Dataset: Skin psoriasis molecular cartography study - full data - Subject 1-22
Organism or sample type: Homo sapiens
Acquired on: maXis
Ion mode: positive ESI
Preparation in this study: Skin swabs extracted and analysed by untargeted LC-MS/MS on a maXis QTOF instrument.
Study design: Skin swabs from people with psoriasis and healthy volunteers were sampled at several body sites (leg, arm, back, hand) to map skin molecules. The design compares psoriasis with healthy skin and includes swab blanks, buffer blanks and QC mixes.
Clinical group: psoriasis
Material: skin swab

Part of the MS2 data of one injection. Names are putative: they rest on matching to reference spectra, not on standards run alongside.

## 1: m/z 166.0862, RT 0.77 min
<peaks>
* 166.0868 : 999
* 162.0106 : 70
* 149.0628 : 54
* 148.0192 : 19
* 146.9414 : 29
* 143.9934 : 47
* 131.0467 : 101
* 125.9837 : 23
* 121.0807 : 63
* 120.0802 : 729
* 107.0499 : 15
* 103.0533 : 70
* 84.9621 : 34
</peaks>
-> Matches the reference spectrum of Phenylalanine. Formula C9H11NO2, ion [M+H]+, structure NC(Cc1ccccc1)C(=O)O.
Fragment ions: m/z 103.0533 C8H7+ (CH5NO2 lost) | m/z 107.0499 C7H7O+ (C2H5NO lost) | m/z 120.0802 C8H10N+ (CH2O2 lost) | m/z 166.0868 C9H12NO2+ (precursor)

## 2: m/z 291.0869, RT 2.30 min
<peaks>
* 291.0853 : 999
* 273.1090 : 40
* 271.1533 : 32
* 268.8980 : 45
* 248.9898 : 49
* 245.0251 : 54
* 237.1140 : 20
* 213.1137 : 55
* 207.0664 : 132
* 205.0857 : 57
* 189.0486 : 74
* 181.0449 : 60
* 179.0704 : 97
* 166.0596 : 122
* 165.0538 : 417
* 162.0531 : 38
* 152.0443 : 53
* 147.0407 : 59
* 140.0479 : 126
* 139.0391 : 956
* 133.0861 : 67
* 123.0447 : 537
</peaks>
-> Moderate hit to epicatechin, Oc1cc(O)c2c(c1)OC(c1ccc(O)c(O)c1)C(O)C2; C15H14O6 as [M+H]+. The formula is firmer than the structure. The spectrum does not separate it from 3`,4,4`,5,7-Pentahydroxyflavan (Oc1cc(O)c2c(c1)OC(c1ccc(O)c(O)c1)CC2O).
Fragment ions: m/z 123.0447 C7H7O2+ (C8H8O4 lost) | m/z 139.0391 C7H7O3+ (C8H8O3 lost) | m/z 165.0538 C9H9O3+ (C6H6O3 lost) | m/z 179.0704 C10H11O3+ (C5H4O3 lost) | m/z 207.0664 C11H11O4+ (C4H4O2 lost) | m/z 291.0853 C15H15O6+ (precursor)

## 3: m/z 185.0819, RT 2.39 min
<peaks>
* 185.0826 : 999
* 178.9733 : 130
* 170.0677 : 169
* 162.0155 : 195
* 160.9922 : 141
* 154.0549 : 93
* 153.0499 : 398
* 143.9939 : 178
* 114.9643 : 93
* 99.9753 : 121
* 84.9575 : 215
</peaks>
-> No confident match or formula.

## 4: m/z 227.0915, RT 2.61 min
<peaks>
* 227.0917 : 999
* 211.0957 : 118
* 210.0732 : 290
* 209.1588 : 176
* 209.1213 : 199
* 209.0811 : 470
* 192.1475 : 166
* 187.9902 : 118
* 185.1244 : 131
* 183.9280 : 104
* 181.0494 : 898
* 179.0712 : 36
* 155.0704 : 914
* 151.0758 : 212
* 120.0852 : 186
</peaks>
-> Ion C11H15O5+, likely [M+H]+ of C11H14O5; structure open. Confidence 0.93.
Fragment ions: m/z 151.0758 C9H11O2+ (C2H4O3 lost) | m/z 155.0704 C8H11O3+ (C3H4O2 lost) | m/z 181.0494 C9H9O4+ (C2H6O lost) | m/z 209.0811 C11H13O4+ (H2O lost) | m/z 227.0917 C11H15O5+ (precursor)
Chance of each structure for C11H14O5 [M+H]+: 0.29 COc1cc(C(=O)CCO)cc(OC)c1O | 0.12 3-hydroxy-1-(2-hydroxy-4,5-dimethoxyphenyl)propan-1-one, COc1cc(O)c(C(=O)CCO)cc1OC | 0.07 3-hydroxy-1-(2-hydroxy-4,6-dimethoxyphenyl)propan-1-one, COc1cc(O)c(C(=O)CCO)c(OC)c1 | 0.52 none of these

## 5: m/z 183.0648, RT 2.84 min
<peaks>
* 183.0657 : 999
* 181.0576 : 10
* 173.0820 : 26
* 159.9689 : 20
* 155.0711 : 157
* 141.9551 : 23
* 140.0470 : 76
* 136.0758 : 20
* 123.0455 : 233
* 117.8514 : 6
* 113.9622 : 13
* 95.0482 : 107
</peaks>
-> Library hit: Syringaldehyde; C9H10O4; [M+H]+; COc1cc(C=O)cc(OC)c1O.
Fragment ions: m/z 95.0482 C6H7O+ (C3H4O3 lost) | m/z 140.0470 C7H8O3+• | m/z 155.0711 C8H11O3+ (CO lost) | m/z 183.0657 C9H11O4+ (precursor)

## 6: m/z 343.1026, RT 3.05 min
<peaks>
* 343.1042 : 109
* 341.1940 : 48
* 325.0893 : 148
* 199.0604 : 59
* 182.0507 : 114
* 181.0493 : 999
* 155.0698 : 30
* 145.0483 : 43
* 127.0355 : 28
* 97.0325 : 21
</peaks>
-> The ion is C15H19O9+. Confidence 0.99.
Fragment ions: m/z 145.0483 C6H9O4+ (C9H10O5 lost) | m/z 181.0493 C9H9O4+ (C6H10O5 lost) | m/z 199.0604 C9H11O5+ (C6H8O4 lost) | m/z 325.0893 C15H17O8+ (H2O lost) | m/z 343.1042 C15H19O9+ (precursor)

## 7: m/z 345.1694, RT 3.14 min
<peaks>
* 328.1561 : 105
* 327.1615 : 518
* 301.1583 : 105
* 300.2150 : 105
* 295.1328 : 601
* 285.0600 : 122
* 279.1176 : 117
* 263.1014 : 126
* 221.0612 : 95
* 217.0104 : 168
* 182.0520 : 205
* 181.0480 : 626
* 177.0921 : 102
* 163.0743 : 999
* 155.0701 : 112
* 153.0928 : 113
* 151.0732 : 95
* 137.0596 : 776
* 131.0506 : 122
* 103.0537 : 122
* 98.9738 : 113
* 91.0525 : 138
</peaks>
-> The ion is C20H25O5+. Confidence 1.00.
Fragment ions: m/z 103.0537 C8H7+ | m/z 137.0596 C8H9O2+ | m/z 155.0701 C8H11O3+ (C12H14O2 lost) | m/z 163.0743 C10H11O2+ (C10H14O3 lost) | m/z 177.0921 C11H13O2+ (C9H12O3 lost) | m/z 181.0480 C9H9O4+ (C11H16O lost) | m/z 295.1328 C19H19O3+ (CH6O2 lost)
Chance of each structure: 0.26 Secoisolariciresinol, COc1cc(CC(CO)C(CO)Cc2ccc(O)c(OC)c2)ccc1O as [M+H-H2O]+ | 0.07 3,4-Divanillyltetrahydrofuran, COc1cc(CC2COCC2Cc2ccc(O)c(OC)c2)ccc1O as [M+H]+ | 0.67 none of these

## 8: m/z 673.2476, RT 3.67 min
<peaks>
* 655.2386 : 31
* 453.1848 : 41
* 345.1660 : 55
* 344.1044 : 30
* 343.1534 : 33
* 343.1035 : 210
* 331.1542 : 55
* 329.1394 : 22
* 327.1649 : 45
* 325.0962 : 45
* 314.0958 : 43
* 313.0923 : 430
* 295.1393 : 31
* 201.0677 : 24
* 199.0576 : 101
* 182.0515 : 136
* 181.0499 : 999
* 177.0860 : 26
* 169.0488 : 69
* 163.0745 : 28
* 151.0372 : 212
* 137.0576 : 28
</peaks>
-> Ion C34H41O14+, likely [M+H]+ of C34H40O14; structure open. Confidence 0.92.
Fragment ions: m/z 169.0488 C8H9O4+ | m/z 181.0499 C9H9O4+ | m/z 313.0923 C14H17O8+ | m/z 327.1649 C13H27O9+ | m/z 331.1542 C19H23O5+ | m/z 343.1035 C15H19O9+ | m/z 345.1660 C27H21+

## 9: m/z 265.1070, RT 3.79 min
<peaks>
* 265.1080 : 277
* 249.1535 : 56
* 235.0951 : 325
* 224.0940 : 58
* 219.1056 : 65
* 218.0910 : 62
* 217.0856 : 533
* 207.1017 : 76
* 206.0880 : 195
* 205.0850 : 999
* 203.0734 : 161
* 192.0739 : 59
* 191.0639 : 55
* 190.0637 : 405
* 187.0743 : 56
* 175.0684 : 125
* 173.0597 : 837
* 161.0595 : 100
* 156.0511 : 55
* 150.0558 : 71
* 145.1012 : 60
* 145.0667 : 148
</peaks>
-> The ion is C14H17O5+. Confidence 1.00.
Fragment ions: m/z 145.1012 C11H13+ (C3H4O5 lost) | m/z 161.0595 C10H9O2+ (C4H8O3 lost) | m/z 173.0597 C11H9O2+ (C3H8O3 lost) | m/z 187.0743 C12H11O2+ (C2H6O3 lost) | m/z 190.0637 C11H10O3+• | m/z 205.0850 C12H13O3+ (C2H4O2 lost) | m/z 207.1017 C12H15O3+ (C2H2O2 lost) | m/z 217.0856 C13H13O3+ (CH4O2 lost) | m/z 235.0951 C13H15O4+ (CH2O lost) | m/z 265.1080 C14H17O5+ (precursor)

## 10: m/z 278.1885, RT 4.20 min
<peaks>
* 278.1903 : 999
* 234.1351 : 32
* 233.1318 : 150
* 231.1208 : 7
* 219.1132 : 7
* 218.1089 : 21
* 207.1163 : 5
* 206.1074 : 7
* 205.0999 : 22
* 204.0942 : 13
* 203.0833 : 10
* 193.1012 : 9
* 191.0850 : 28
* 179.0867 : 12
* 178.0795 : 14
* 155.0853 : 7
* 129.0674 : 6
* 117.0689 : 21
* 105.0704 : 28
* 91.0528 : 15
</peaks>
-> The ion is C20H24N+. Confidence 1.00.
Fragment ions: m/z 105.0704 C8H9+ (C12H15N lost) | m/z 117.0689 C9H9+ (C11H15N lost) | m/z 155.0853 C12H11+ (C8H13N lost) | m/z 179.0867 C14H11+ (C6H13N lost) | m/z 191.0850 C15H11+ (C5H13N lost) | m/z 193.1012 C15H13+ (C5H11N lost) | m/z 205.0999 C16H13+ (C4H11N lost) | m/z 218.1089 C17H14+• | m/z 233.1318 C18H17+ (C2H7N lost) | m/z 278.1903 C20H24N+ (precursor)

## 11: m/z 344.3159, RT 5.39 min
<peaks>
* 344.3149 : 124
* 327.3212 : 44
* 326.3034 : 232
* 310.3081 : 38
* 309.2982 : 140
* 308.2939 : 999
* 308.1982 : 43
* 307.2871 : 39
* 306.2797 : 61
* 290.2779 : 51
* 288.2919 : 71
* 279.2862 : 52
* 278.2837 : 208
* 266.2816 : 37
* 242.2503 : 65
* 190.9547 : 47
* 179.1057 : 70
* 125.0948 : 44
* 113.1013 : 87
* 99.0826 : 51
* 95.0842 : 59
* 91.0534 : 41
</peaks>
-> Ion C20H42NO3+, likely [M+H]+ of C20H41NO3; structure open. Confidence 0.91.
Fragment ions: m/z 91.0534 C7H7+ | m/z 125.0948 C8H13O+ | m/z 278.2837 C19H36N+ (CH6O3 lost) | m/z 308.2939 C20H38NO+ (2 H2O lost) | m/z 326.3034 C20H40NO2+ (H2O lost) | m/z 344.3149 C20H42NO3+ (precursor)

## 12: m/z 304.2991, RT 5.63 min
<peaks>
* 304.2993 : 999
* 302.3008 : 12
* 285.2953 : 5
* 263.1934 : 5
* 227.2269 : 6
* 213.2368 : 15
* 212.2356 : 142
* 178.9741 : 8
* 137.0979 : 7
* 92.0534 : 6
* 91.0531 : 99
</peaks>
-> [M]+ of C21H38N: Benzododecinium, CCCCCCCCCCCC[N+](C)(C)Cc1ccccc1, or an isomer much like it. Confidence 0.95.
Fragment ions: m/z 91.0531 C7H7+ | m/z 212.2356 C14H30N+ (C7H8 lost) | m/z 304.2993 C21H38N+ (precursor)
Chance of each structure for C21H38N [M]+: 0.95 Benzododecinium, CCCCCCCCCCCC[N+](C)(C)Cc1ccccc1 | 0.05 none of these

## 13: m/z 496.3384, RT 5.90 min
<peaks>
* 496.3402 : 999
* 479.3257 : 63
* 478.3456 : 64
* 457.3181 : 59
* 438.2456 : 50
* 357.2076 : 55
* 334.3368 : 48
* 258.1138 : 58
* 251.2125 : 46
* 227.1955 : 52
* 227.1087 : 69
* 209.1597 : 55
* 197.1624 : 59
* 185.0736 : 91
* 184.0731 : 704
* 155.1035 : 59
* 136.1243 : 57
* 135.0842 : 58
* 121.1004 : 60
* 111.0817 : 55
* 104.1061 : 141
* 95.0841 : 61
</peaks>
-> The ion is C24H51NO7P+. Confidence 0.96.
Fragment ions: m/z 104.1061 C5H14NO+ | m/z 121.1004 C9H13+ | m/z 184.0731 C5H15NO4P+ | m/z 496.3402 C24H51NO7P+ (precursor)

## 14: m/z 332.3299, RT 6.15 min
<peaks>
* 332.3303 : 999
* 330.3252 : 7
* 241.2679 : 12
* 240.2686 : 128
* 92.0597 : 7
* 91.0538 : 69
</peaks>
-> [M]+ of C23H42N: Benzyl-dimethyl-tetradecylammonium, CCCCCCCCCCCCCC[N+](C)(C)Cc1ccccc1, or an isomer much like it. Confidence 0.97.
Fragment ions: m/z 91.0538 C7H7+ | m/z 240.2686 C16H34N+ (C7H8 lost)
Chance of each structure for C23H42N [M]+: 0.97 Benzyl-dimethyl-tetradecylammonium, CCCCCCCCCCCCCC[N+](C)(C)Cc1ccccc1 | 0.03 none of these

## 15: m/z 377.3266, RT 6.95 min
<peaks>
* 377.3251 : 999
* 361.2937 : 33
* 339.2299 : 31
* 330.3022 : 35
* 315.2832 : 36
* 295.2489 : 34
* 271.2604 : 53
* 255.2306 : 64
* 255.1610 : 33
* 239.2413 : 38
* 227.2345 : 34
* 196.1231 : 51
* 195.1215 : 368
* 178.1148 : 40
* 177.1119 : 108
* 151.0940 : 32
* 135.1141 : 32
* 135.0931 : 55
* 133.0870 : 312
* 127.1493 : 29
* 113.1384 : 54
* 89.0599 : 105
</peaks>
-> Ion C21H45O5+, likely [M+H]+ of C21H44O5; structure open. Confidence 0.93.
Fragment ions: m/z 195.1215 C8H19O5+ (C13H26 lost) | m/z 361.2937 C20H41O5+ (CH4 lost) | m/z 377.3251 C21H45O5+ (precursor)
Chance of each structure for C21H44O5 [M+H]+: 0.44 2-[2-[2-(2-tridecoxyethoxy)ethoxy]ethoxy]ethanol, CCCCCCCCCCCCCOCCOCCOCCOCCO | 0.06 1-[2-[2-[2-(2-pentoxyethoxy)ethoxy]ethoxy]ethoxy]octane, CCCCCCCCOCCOCCOCCOCCOCCCCC | 0.04 1-[2-[2-[2-(2-hexoxyethoxy)ethoxy]ethoxy]ethoxy]heptane, CCCCCCCOCCOCCOCCOCCOCCCCCC | 0.04 2-[2-[2-(2-tridecan-6-yloxyethoxy)ethoxy]ethoxy]ethanol, CCCCCCCC(CCCCC)OCCOCCOCCOCCO | 0.04 2-[2-[2-(2-tridecan-7-yloxyethoxy)ethoxy]ethoxy]ethanol, CCCCCCC(CCCCCC)OCCOCCOCCOCCO | 0.38 none of these

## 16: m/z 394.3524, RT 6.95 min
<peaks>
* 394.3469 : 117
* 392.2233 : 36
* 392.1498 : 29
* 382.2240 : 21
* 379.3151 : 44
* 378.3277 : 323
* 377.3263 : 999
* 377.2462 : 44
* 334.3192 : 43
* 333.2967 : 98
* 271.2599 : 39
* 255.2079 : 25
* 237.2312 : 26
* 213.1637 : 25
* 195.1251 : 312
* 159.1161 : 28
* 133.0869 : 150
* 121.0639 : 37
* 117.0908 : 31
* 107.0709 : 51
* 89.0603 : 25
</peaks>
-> Ion C21H48NO5+, likely [M+NH4]+ of C21H44O5; structure open. Confidence 0.96.
Fragment ions: m/z 107.0709 C4H11O3+ | m/z 377.3263 C21H45O5+ (NH3 lost)
Chance of each structure for C21H44O5 [M+NH4]+: 0.24 2-[2-[2-(2-tridecoxyethoxy)ethoxy]ethoxy]ethanol, CCCCCCCCCCCCCOCCOCCOCCOCCO | 0.10 2-[2-[2-[2-(11-methyldodecoxy)ethoxy]ethoxy]ethoxy]ethanol, CC(C)CCCCCCCCCCOCCOCCOCCOCCO | 0.03 CCCCCCCCCC(C)CCOCCOCCOCCOCCO (in silico) | 0.63 none of these

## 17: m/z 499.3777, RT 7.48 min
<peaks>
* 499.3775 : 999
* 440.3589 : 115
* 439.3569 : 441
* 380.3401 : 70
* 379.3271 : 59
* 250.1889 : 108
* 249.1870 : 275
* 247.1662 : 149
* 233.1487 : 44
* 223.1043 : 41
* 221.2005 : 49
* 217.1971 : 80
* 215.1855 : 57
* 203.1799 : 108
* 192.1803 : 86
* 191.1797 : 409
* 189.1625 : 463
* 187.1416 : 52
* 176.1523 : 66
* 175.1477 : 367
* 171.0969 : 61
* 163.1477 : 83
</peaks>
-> The ion is C32H51O4+. Confidence 0.98.
Fragment ions: m/z 163.1477 C12H19+ | m/z 175.1477 C13H19+ | m/z 189.1625 C14H21+ | m/z 191.1797 C14H23+ | m/z 203.1799 C15H23+ | m/z 439.3569 C30H47O2+ (C2H4O2 lost) | m/z 499.3775 C32H51O4+ (precursor)

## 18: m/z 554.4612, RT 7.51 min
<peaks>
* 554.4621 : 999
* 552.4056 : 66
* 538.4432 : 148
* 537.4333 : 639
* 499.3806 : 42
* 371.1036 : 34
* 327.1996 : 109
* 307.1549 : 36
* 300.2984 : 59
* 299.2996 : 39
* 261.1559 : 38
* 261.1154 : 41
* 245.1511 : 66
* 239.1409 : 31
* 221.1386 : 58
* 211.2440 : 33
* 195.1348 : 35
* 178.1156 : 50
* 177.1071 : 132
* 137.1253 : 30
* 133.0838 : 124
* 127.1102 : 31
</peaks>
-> The ion is C29H64NO8+. This ion alone may not settle the call. Confidence 0.91.
Fragment ions: m/z 327.1996 C14H31O8+ | m/z 537.4333 C29H61O8+ (NH3 lost) | m/z 554.4621 C29H64NO8+ (precursor)

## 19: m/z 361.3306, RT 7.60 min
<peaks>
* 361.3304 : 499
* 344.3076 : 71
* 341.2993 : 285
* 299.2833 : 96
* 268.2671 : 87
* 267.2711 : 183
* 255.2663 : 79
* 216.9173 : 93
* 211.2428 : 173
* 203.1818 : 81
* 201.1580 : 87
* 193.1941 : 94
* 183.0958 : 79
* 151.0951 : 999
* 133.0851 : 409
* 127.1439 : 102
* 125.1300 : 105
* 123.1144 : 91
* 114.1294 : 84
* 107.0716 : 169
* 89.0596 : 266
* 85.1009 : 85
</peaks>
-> Ion C21H45O4+, likely [M+H]+ of C21H44O4; structure open. Likely class: Organooxygen compounds. Confidence 0.94.
Fragment ions: m/z 85.1009 C6H13+ | m/z 151.0951 C6H15O4+ | m/z 193.1941 C14H25+ (C7H20O4 lost) | m/z 211.2428 C15H31+ (C6H14O4 lost) | m/z 255.2663 C17H35O+ (C4H10O3 lost) | m/z 361.3304 C21H45O4+ (precursor)
Chance of each structure for C21H44O4 [M+H]+: 0.43 2-[2-(2-pentadecoxyethoxy)ethoxy]ethanol, CCCCCCCCCCCCCCCOCCOCCOCCO | 0.04 1-[2-[2-(2-heptoxyethoxy)ethoxy]ethoxy]octane, CCCCCCCCOCCOCCOCCOCCCCCCC | 0.03 2-[2-[2-(2-methyltetradecan-3-yloxy)ethoxy]ethoxy]ethanol, CCCCCCCCCCCC(OCCOCCOCCO)C(C)C | 0.03 1-[2-[2-(2-pentoxyethoxy)ethoxy]ethoxy]decane, CCCCCCCCCCOCCOCCOCCOCCCCC | 0.47 none of these

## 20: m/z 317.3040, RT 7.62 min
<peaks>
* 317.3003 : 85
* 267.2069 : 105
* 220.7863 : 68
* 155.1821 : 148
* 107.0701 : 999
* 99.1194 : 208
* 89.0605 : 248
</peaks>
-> Ion C19H41O3+, likely [M+H]+ of C19H40O3; structure open. Confidence 0.96.
Fragment ions: m/z 107.0701 C4H11O3+
Chance of each structure for C19H40O3 [M+H]+: 0.15 2-(2-pentadecoxyethoxy)ethanol, CCCCCCCCCCCCCCCOCCOCCO | 0.85 none of these

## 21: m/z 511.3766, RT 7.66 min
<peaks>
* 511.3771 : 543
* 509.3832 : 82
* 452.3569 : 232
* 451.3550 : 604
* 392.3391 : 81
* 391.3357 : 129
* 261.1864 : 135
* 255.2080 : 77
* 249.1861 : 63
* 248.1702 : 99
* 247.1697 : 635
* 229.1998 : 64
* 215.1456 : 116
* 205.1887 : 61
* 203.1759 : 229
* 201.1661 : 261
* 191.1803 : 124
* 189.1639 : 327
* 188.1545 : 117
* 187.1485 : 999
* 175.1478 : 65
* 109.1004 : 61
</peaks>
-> The ion is C33H51O4+. Confidence 0.99.
Fragment ions: m/z 109.1004 C8H13+ | m/z 175.1478 C13H19+ | m/z 187.1485 C14H19+ | m/z 189.1639 C14H21+ | m/z 191.1803 C14H23+ | m/z 247.1697 C16H23O2+ | m/z 249.1861 C16H25O2+ | m/z 261.1864 C17H25O2+ | m/z 391.3357 C29H43+ (C4H8O4 lost) | m/z 451.3550 C31H47O2+ (C2H4O2 lost) | m/z 511.3771 C33H51O4+ (precursor)

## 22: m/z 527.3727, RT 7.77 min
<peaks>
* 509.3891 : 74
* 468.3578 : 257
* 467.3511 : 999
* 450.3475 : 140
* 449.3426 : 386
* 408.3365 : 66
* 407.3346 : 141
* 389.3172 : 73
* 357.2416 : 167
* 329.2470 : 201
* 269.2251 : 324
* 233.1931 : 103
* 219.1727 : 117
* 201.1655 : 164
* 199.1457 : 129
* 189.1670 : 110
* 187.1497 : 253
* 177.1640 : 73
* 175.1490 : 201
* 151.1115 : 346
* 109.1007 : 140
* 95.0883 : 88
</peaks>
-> The ion is C33H51O5+. Confidence 0.99.
Fragment ions: m/z 109.1007 C8H13+ | m/z 151.1115 C10H15O+ | m/z 175.1490 C13H19+ | m/z 177.1640 C13H21+ | m/z 219.1727 C15H23O+ | m/z 269.2251 C20H29+ | m/z 329.2470 C22H33O2+ (C11H18O3 lost) | m/z 357.2416 C23H33O3+ (C10H18O2 lost) | m/z 389.3172 C29H41+ (C4H10O5 lost) | m/z 449.3426 C31H45O2+ (C2H6O3 lost) | m/z 467.3511 C31H47O3+ (C2H4O2 lost) | m/z 468.3578 C31H48O3+•
Chance of each structure for C33H50O5 [M+H]+: 0.06 COC(=O)C12CCC3(C)C(=CCC4C5(C)CCC(=O)C(C)(C)C5CCC43C)C1CC(C)(C)C(OC(C)=O)C2 | 0.05 COC(=O)C12CCC(C)=C(C=CC34OC3(C)CCC3C(C)(C)C(OC(C)=O)CCC34C)C1CC(C)(C)CC2 | 0.89 none of these
